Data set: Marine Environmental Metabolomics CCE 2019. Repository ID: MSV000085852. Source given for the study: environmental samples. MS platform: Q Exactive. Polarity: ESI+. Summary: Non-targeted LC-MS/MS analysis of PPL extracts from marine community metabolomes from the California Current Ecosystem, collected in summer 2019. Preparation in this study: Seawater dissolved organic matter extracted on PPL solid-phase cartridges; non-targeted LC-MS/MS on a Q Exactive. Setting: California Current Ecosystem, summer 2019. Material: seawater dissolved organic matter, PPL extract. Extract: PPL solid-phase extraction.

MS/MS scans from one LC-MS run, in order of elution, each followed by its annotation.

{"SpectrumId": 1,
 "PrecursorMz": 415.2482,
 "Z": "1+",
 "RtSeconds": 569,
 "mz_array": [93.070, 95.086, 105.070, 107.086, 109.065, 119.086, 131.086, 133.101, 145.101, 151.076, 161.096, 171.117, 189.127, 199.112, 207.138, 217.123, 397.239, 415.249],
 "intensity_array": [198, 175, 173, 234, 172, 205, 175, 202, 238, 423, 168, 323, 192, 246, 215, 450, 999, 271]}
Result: The ion is C25H35O5+.
Peaks:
- 93.070 C7H9+
- 95.086 C7H11+
- 105.070 C8H9+
- 107.086 C8H11+
- 109.065 C7H9O+
- 119.086 C9H11+
- 131.086 C10H11+
- 151.076 C9H11O2+
- 171.117 C13H15+
- 189.127 C13H17O+
- 199.112 C14H15O+
- 207.138 C13H19O2+
- 217.123 C14H17O2+
- 397.239 C25H33O4+ (H2O lost)
- 415.249 precursor

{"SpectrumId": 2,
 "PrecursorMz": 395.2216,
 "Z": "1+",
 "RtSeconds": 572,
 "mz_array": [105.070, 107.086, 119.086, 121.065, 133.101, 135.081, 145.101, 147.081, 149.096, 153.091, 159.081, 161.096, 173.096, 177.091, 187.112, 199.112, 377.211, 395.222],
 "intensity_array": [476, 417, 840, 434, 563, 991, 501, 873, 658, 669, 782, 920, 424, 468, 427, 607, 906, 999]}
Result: The ion is C25H31O4+.
Peaks:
- 105.070 C8H9+
- 107.086 C8H11+
- 119.086 C9H11+
- 121.065 C8H9O+
- 135.081 C9H11O+
- 147.081 C10H11O+
- 149.096 C10H13O+
- 153.091 C9H13O2+
- 159.081 C11H11O+
- 177.091 C11H13O2+
- 187.112 C13H15O+
- 199.112 C14H15O+
- 377.211 C25H29O3+ (H2O lost)
- 395.222 precursor

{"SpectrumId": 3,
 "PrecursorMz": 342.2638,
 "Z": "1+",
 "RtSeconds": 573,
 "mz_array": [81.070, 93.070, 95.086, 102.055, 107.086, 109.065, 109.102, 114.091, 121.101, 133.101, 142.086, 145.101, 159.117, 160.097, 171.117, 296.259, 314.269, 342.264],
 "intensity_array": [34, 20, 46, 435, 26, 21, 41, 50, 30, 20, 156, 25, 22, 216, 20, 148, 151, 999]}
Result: The ion is C19H36NO4+.
Peaks:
- 81.070 C6H9+
- 93.070 C7H9+
- 95.086 C7H11+
- 102.055 C4H8NO2+
- 107.086 C8H11+
- 109.065 C7H9O+
- 109.102 C8H13+
- 114.091 C6H12NO+
- 142.086 C7H12NO2+
- 160.097 C7H14NO3+
- 171.117 C13H15+
- 296.259 C18H34NO2+ (CH2O2 lost)
- 314.269 C18H36NO3+ (CO lost)
- 342.264 precursor

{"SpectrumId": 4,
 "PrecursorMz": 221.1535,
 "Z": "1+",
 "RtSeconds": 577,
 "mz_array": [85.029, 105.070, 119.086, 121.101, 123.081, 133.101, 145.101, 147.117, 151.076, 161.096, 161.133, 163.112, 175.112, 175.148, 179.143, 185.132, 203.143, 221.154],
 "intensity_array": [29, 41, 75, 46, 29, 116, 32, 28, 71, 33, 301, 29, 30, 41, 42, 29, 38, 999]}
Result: Level 3: related to the [M+H-H2O]+ ion of Walleminone, C=C1CC(O)C(O)C(C)C(=O)CC2C1CC2(C)C, with -CH2 (-14.0157 Da). Ion formula C14H21O2+. Treat the relationship as a lead only.
Peaks:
- 105.070 C8H9+
- 119.086 C9H11+
- 123.081 C8H11O+ (C6H10O lost)
- 147.117 C11H15+ (C3H6O2 lost)
- 151.076 C9H11O2+ (C5H10 lost)
- 161.133 C12H17+ (C2H4O2 lost)
- 163.112 C11H15O+ (C3H6O lost)
- 175.112 C12H15O+ (C2H6O lost)
- 175.148 C13H19+ (CH2O2 lost)
- 185.132 C14H17+ (2 H2O lost)
- 203.143 C14H19O+ (H2O lost)
- 221.154 precursor

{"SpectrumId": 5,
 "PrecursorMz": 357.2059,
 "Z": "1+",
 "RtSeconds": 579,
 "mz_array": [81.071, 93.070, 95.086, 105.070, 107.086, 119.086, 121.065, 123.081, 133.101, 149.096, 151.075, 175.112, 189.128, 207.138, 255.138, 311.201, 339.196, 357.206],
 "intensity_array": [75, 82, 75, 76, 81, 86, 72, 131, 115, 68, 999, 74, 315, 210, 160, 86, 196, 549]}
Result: The ion is C22H29O4+.
Peaks:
- 81.071 C6H9+
- 93.070 C7H9+
- 95.086 C7H11+
- 105.070 C8H9+
- 107.086 C8H11+
- 119.086 C9H11+
- 121.065 C8H9O+
- 123.081 C8H11O+
- 149.096 C10H13O+
- 151.075 C9H11O2+
- 175.112 C12H15O+
- 189.128 C13H17O+
- 207.138 C13H19O2+
- 255.138 C17H19O2+
- 311.201 C21H27O2+ (CH2O2 lost)
- 339.196 C22H27O3+ (H2O lost)
- 357.206 precursor

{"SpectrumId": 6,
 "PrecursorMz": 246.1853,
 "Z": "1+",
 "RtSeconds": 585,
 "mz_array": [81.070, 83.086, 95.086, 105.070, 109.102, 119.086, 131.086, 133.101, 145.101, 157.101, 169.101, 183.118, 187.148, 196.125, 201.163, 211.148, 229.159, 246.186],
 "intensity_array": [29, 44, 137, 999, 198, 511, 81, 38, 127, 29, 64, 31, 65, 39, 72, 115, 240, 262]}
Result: The ion is C16H24NO+.
Peaks:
- 83.086 C6H11+
- 95.086 C7H11+
- 105.070 C8H9+
- 109.102 C8H13+
- 119.086 C9H11+
- 131.086 C10H11+
- 169.101 C13H13+ (C3H11NO lost)
- 187.148 C14H19+ (C2H5NO lost)
- 211.148 C16H19+ (H2O + NH3 lost)
- 229.159 C16H21O+ (NH3 lost)
- 246.186 precursor

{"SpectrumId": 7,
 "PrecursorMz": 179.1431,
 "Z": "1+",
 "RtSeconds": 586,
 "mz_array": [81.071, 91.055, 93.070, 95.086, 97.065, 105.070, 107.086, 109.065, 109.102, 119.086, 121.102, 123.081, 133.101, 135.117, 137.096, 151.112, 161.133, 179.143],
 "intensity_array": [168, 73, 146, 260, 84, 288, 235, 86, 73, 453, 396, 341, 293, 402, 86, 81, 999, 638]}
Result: The ion is C12H19O+.
Peaks:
- 81.071 C6H9+ (C6H10O lost)
- 91.055 C7H7+ (C5H12O lost)
- 93.070 C7H9+ (C5H10O lost)
- 95.086 C7H11+ (C5H8O lost)
- 97.065 C6H9O+ (C6H10 lost)
- 105.070 C8H9+ (C4H10O lost)
- 107.086 C8H11+ (C4H8O lost)
- 109.065 C7H9O+ (C5H10 lost)
- 109.102 C8H13+ (C4H6O lost)
- 119.086 C9H11+ (C3H8O lost)
- 123.081 C8H11O+ (C4H8 lost)
- 135.117 C10H15+ (C2H4O lost)
- 137.096 C9H13O+ (C3H6 lost)
- 151.112 C10H15O+ (C2H4 lost)
- 161.133 C12H17+ (H2O lost)
- 179.143 precursor

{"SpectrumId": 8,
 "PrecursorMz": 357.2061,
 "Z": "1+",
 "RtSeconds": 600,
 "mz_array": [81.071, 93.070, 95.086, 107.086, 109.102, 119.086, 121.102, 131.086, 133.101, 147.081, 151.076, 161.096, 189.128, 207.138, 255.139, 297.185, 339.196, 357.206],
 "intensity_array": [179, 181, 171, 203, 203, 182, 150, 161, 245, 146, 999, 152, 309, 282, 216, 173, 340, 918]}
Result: The ion is C22H29O4+.
Peaks:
- 81.071 C6H9+
- 93.070 C7H9+
- 95.086 C7H11+
- 107.086 C8H11+
- 109.102 C8H13+
- 119.086 C9H11+
- 131.086 C10H11+
- 147.081 C10H11O+
- 151.076 C9H11O2+
- 189.128 C13H17O+
- 207.138 C13H19O2+
- 255.139 C17H19O2+
- 297.185 C20H25O2+ (C2H4O2 lost)
- 339.196 C22H27O3+ (H2O lost)
- 357.206 precursor

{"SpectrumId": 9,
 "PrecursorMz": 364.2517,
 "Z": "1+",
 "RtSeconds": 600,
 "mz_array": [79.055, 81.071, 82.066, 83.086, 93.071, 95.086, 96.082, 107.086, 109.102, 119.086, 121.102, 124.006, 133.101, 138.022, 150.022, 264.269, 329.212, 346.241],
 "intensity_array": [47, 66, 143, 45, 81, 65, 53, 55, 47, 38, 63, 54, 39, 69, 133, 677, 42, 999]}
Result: C18H38NO4S+; most likely C18H37NO4S as [M+H]+. No structure assigned.
Peaks:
- 79.055 C6H7+
- 81.071 C6H9+
- 82.066 C5H8N+
- 83.086 C6H11+
- 93.071 C7H9+
- 95.086 C7H11+
- 96.082 C6H10N+
- 107.086 C8H11+
- 109.102 C8H13+
- 124.006 C2H6NO3S+
- 138.022 C3H8NO3S+
- 150.022 C4H8NO3S+
- 264.269 C18H34N+ (H4O4S lost)
- 346.241 C18H36NO3S+ (H2O lost)
Structure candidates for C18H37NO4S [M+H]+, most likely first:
- CCCCCCCCCCCCCC=CC(O)C(N)CS(=O)(=O)O (in silico) 20%
- something else 80%

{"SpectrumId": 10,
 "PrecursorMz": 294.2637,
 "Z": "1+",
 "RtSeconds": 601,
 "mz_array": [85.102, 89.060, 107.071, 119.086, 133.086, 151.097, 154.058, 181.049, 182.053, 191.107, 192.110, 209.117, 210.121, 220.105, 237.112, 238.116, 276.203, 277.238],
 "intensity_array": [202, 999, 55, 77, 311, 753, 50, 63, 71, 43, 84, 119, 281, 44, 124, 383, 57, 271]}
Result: C15H36NO4+; most likely C15H32O4 as [M+NH4]+. No structure assigned.
Peaks:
- 85.102 C6H13+
- 107.071 C4H11O3+
- 119.086 C9H11+
- 151.097 C6H15O4+
- 277.238 C15H33O4+ (NH3 lost)
Structure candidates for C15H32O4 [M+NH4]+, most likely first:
- 2-[2-(2-nonoxyethoxy)ethoxy]ethanol, CCCCCCCCCOCCOCCOCCO 45%
- 2-[2-[2-(7-methyloctoxy)ethoxy]ethoxy]ethanol, CC(C)CCCCCCOCCOCCOCCO 4%
- something else 51%

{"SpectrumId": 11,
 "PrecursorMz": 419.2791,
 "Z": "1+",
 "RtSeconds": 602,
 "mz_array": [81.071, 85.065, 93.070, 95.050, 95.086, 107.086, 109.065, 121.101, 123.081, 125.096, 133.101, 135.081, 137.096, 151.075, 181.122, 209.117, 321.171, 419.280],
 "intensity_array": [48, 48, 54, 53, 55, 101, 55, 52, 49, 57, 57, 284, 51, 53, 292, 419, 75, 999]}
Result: The ion is C25H39O5+.
Peaks:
- 81.071 C6H9+
- 85.065 C5H9O+
- 93.070 C7H9+
- 95.050 C6H7O+
- 95.086 C7H11+
- 107.086 C8H11+
- 109.065 C7H9O+
- 123.081 C8H11O+
- 125.096 C8H13O+
- 135.081 C9H11O+
- 137.096 C9H13O+
- 151.075 C9H11O2+
- 181.122 C11H17O2+
- 209.117 C12H17O3+
- 321.171 C18H25O5+ (C7H14 lost)
- 419.280 precursor

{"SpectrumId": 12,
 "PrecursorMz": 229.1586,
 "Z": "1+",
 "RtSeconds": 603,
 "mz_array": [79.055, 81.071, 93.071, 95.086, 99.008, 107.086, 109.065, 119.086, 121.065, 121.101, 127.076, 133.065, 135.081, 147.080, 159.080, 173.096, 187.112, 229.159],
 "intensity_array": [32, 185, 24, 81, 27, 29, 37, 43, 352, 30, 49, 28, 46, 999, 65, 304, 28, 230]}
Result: The ion is C16H21O+.
Peaks:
- 81.071 C6H9+
- 95.086 C7H11+
- 119.086 C9H11+
- 121.065 C8H9O+
- 135.081 C9H11O+ (C7H10 lost)
- 147.080 C10H11O+ (C6H10 lost)
- 159.080 C11H11O+ (C5H10 lost)
- 229.159 precursor

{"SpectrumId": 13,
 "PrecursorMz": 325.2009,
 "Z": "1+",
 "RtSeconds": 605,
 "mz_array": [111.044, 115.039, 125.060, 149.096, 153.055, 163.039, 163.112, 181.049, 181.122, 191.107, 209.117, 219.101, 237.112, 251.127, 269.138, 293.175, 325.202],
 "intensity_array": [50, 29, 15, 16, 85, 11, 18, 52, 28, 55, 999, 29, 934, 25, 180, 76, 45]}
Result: C18H29O5+; most likely C18H28O5 as [M+H]+. No structure assigned.
Peaks:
- 111.044 C6H7O2+
- 153.055 C8H9O3+
- 181.049 C9H9O4+
- 191.107 C12H15O2+
- 209.117 C12H17O3+
- 237.112 C13H17O4+ (C5H12O lost)
- 269.138 C14H21O5+ (C4H8 lost)
- 293.175 C17H25O4+ (CH4O lost)
- 325.202 precursor

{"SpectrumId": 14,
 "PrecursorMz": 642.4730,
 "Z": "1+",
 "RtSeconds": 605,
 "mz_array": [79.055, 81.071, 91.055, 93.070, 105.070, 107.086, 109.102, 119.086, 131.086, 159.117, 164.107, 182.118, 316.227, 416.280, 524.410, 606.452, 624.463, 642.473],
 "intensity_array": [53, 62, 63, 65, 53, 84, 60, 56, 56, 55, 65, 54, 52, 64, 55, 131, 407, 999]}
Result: The ion is C39H64NO6+.
Peaks:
- 79.055 C6H7+
- 81.071 C6H9+
- 91.055 C7H7+
- 93.070 C7H9+
- 105.070 C8H9+
- 107.086 C8H11+
- 109.102 C8H13+
- 119.086 C9H11+
- 131.086 C10H11+
- 164.107 C10H14NO+
- 182.118 C10H16NO2+
- 316.227 C20H30NO2+
- 416.280 C25H38NO4+
- 524.410 C34H54NO3+
- 606.452 C39H60NO4+ (2 H2O lost)
- 624.463 C39H62NO5+ (H2O lost)
- 642.473 precursor

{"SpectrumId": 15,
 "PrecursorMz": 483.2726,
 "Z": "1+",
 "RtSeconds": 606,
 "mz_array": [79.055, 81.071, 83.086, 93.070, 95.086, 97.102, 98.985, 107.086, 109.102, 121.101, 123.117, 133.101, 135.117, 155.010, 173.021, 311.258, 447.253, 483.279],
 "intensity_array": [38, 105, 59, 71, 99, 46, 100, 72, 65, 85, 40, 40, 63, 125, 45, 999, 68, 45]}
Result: C22H44O9P+; most likely C22H43O9P as [M+H]+. No structure assigned. Class: Glycerophospholipids.
Peaks:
- 81.071 C6H9+
- 83.086 C6H11+
- 93.070 C7H9+
- 95.086 C7H11+
- 97.102 C7H13+
- 98.985 H4O4P+
- 107.086 C8H11+
- 109.102 C8H13+
- 123.117 C9H15+
- 135.117 C10H15+
- 155.010 C3H8O5P+
- 173.021 C3H10O6P+
- 311.258 C19H35O3+
- 447.253 C22H40O7P+ (2 H2O lost)

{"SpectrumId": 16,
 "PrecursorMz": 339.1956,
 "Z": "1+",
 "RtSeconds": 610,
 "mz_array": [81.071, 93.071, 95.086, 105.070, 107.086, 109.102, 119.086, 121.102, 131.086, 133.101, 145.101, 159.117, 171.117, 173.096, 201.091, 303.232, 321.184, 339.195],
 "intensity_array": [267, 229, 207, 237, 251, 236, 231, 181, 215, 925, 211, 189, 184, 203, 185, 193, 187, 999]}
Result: The ion is C22H27O3+.
Peaks:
- 81.071 C6H9+
- 93.071 C7H9+
- 95.086 C7H11+
- 105.070 C8H9+
- 107.086 C8H11+
- 109.102 C8H13+
- 119.086 C9H11+
- 131.086 C10H11+
- 171.117 C13H15+
- 201.091 C13H13O2+
- 339.195 precursor

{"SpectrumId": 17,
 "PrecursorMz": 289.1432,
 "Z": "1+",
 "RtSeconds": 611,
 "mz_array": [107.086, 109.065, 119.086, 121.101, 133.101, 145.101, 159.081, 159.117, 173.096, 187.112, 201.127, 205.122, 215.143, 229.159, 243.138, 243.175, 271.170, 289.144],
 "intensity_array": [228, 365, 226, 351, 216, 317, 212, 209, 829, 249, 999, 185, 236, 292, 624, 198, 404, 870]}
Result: The ion is C17H21O4+.
Peaks:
- 107.086 C8H11+
- 109.065 C7H9O+
- 119.086 C9H11+
- 159.081 C11H11O+
- 187.112 C13H15O+
- 201.127 C14H17O+ (C3H4O3 lost)
- 205.122 C13H17O2+ (C4H4O2 lost)
- 215.143 C15H19O+ (C2H2O3 lost)
- 243.138 C16H19O2+ (CH2O2 lost)
- 289.144 precursor

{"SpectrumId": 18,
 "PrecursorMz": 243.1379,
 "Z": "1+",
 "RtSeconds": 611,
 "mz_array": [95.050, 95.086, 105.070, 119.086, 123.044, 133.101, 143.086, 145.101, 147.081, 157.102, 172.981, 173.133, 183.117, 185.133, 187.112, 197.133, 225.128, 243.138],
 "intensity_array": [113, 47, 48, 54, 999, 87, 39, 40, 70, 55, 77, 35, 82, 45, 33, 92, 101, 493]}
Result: The ion is C16H19O2+. Possibly an in-source product of 17.
Peaks:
- 95.050 C6H7O+
- 95.086 C7H11+
- 105.070 C8H9+
- 119.086 C9H11+
- 123.044 C7H7O2+
- 147.081 C10H11O+ (C6H8O lost)
- 183.117 C14H15+ (C2H4O2 lost)
- 185.133 C14H17+ (C2H2O2 lost)
- 197.133 C15H17+ (CH2O2 lost)
- 225.128 C16H17O+ (H2O lost)
- 243.138 precursor

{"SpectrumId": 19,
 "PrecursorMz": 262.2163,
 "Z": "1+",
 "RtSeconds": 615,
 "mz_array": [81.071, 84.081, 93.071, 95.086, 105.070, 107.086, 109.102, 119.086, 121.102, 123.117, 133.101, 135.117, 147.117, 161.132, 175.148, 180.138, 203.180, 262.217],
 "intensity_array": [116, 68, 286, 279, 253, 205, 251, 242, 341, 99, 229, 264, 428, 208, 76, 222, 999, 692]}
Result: The ion is C17H28NO+.
Peaks:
- 81.071 C6H9+
- 84.081 C5H10N+
- 93.071 C7H9+
- 95.086 C7H11+
- 105.070 C8H9+
- 107.086 C8H11+
- 109.102 C8H13+
- 119.086 C9H11+
- 123.117 C9H15+
- 135.117 C10H15+
- 147.117 C11H15+
- 161.132 C12H17+
- 175.148 C13H19+ (C4H9NO lost)
- 180.138 C11H18NO+ (C6H10 lost)
- 203.180 C15H23+ (C2H5NO lost)
- 262.217 precursor

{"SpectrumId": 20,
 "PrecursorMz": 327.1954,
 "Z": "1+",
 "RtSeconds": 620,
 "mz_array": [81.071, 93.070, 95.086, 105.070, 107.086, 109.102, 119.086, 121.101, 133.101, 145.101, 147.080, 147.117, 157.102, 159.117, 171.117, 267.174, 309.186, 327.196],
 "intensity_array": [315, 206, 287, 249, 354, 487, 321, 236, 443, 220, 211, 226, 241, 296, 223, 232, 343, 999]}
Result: The ion is C21H27O3+.
Peaks:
- 81.071 C6H9+
- 93.070 C7H9+
- 95.086 C7H11+
- 105.070 C8H9+
- 107.086 C8H11+
- 109.102 C8H13+
- 119.086 C9H11+
- 147.080 C10H11O+
- 147.117 C11H15+
- 171.117 C13H15+
- 267.174 C19H23O+ (C2H4O2 lost)
- 309.186 C21H25O2+ (H2O lost)
- 327.196 precursor

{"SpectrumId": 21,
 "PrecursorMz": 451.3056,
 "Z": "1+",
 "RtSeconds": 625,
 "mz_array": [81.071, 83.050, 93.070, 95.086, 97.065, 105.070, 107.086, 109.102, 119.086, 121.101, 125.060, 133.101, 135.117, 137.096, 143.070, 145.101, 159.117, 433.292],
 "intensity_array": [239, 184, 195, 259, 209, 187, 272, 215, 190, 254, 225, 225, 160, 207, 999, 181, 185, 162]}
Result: The ion is C26H43O6+.
Peaks:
- 81.071 C6H9+
- 83.050 C5H7O+
- 93.070 C7H9+
- 95.086 C7H11+
- 97.065 C6H9O+
- 105.070 C8H9+
- 107.086 C8H11+
- 109.102 C8H13+
- 119.086 C9H11+
- 125.060 C7H9O2+
- 135.117 C10H15+
- 137.096 C9H13O+
- 143.070 C7H11O3+

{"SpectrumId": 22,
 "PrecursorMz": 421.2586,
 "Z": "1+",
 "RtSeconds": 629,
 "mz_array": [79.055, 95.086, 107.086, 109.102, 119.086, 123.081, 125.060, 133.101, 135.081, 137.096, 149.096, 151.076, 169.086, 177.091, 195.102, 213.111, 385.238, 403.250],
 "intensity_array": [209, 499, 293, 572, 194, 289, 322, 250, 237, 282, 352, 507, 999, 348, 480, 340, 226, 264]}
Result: The ion is C24H37O6+.
Peaks:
- 79.055 C6H7+
- 95.086 C7H11+
- 107.086 C8H11+
- 109.102 C8H13+
- 119.086 C9H11+
- 123.081 C8H11O+
- 125.060 C7H9O2+
- 135.081 C9H11O+
- 137.096 C9H13O+
- 149.096 C10H13O+
- 151.076 C9H11O2+
- 169.086 C9H13O3+
- 177.091 C11H13O2+
- 195.102 C11H15O3+
- 385.238 C24H33O4+ (2 H2O lost)

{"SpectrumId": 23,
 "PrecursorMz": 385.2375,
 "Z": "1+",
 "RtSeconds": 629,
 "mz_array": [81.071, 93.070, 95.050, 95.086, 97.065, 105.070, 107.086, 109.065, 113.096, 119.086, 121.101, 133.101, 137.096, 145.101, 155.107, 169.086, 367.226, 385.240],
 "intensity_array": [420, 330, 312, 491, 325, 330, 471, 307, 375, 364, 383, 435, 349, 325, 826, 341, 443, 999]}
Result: The ion is C24H33O4+. May be an in-source fragment of 22.
Peaks:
- 81.071 C6H9+
- 93.070 C7H9+
- 95.050 C6H7O+
- 95.086 C7H11+
- 97.065 C6H9O+
- 105.070 C8H9+
- 107.086 C8H11+
- 109.065 C7H9O+
- 113.096 C7H13O+
- 119.086 C9H11+
- 137.096 C9H13O+
- 155.107 C9H15O2+
- 169.086 C9H13O3+
- 385.240 precursor

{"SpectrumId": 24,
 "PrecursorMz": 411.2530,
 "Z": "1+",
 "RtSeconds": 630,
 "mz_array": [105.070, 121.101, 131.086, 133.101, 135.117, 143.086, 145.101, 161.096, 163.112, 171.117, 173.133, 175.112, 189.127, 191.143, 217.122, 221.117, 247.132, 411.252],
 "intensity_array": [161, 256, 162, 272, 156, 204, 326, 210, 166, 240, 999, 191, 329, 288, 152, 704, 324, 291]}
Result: The ion is C26H35O4+.
Peaks:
- 105.070 C8H9+
- 131.086 C10H11+
- 135.117 C10H15+
- 143.086 C11H11+
- 163.112 C11H15O+
- 171.117 C13H15+
- 173.133 C13H17+
- 175.112 C12H15O+
- 189.127 C13H17O+
- 191.143 C13H19O+
- 217.122 C14H17O2+
- 221.117 C13H17O3+
- 411.252 precursor

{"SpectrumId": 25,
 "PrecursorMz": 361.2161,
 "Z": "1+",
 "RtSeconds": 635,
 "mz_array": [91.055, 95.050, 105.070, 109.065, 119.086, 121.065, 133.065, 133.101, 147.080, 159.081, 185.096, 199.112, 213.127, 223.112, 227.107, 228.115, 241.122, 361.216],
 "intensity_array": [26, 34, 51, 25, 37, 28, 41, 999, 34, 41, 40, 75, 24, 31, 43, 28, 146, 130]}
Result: The ion is C25H29O2+. Another ion of the same compound would help confirm this.
Peaks:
- 105.070 C8H9+
- 133.065 C9H9O+
- 159.081 C11H11O+
- 199.112 C14H15O+
- 227.107 C15H15O2+
- 241.122 C16H17O2+
- 361.216 precursor

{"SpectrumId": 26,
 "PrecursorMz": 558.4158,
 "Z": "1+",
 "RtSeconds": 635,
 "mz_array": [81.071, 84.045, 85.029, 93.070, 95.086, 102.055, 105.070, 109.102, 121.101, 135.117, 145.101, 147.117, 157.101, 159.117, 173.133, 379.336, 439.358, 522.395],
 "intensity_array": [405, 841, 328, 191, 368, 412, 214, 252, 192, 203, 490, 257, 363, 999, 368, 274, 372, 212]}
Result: The ion is C34H56NO5+.
Peaks:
- 81.071 C6H9+
- 84.045 C4H6NO+
- 85.029 C4H5O2+
- 93.070 C7H9+
- 95.086 C7H11+
- 102.055 C4H8NO2+
- 105.070 C8H9+
- 109.102 C8H13+
- 135.117 C10H15+
- 147.117 C11H15+
- 173.133 C13H17+
- 379.336 C28H43+
- 439.358 C30H47O2+
- 522.395 C34H52NO3+ (2 H2O lost)

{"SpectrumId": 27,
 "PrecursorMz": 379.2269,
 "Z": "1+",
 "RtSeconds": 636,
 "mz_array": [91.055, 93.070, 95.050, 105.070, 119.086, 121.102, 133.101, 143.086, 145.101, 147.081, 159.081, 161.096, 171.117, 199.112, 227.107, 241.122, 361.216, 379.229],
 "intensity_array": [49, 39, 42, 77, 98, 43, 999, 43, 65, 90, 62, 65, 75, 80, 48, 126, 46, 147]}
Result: The ion is C25H31O3+.
Peaks:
- 91.055 C7H7+
- 95.050 C6H7O+
- 105.070 C8H9+
- 119.086 C9H11+
- 143.086 C11H11+
- 147.081 C10H11O+
- 159.081 C11H11O+
- 171.117 C13H15+
- 199.112 C14H15O+
- 227.107 C15H15O2+
- 241.122 C16H17O2+
- 361.216 C25H29O2+ (H2O lost)
- 379.229 precursor

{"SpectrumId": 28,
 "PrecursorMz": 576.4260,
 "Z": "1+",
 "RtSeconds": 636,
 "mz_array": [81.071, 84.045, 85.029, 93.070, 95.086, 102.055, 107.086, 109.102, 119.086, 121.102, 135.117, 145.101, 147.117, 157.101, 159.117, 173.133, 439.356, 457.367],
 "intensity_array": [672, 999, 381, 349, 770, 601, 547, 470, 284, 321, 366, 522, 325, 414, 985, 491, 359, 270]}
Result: The ion is C34H58NO6+.
Peaks:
- 81.071 C6H9+
- 84.045 C4H6NO+
- 85.029 C4H5O2+
- 93.070 C7H9+
- 95.086 C7H11+
- 102.055 C4H8NO2+
- 107.086 C8H11+
- 109.102 C8H13+
- 119.086 C9H11+
- 135.117 C10H15+
- 147.117 C11H15+
- 173.133 C13H17+

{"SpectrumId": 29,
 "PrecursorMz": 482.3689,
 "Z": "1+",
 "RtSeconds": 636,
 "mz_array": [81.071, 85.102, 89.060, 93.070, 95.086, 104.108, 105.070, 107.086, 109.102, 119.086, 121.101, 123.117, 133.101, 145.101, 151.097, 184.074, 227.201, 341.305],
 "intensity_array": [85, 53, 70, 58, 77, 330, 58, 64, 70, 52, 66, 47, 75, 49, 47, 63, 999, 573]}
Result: The ion is C24H52NO8+.
Peaks:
- 81.071 C6H9+
- 85.102 C6H13+
- 89.060 C4H9O2+
- 93.070 C7H9+
- 95.086 C7H11+
- 105.070 C8H9+
- 107.086 C8H11+
- 109.102 C8H13+
- 119.086 C9H11+
- 123.117 C9H15+
- 151.097 C6H15O4+
- 227.201 C14H27O2+
- 341.305 C21H41O3+
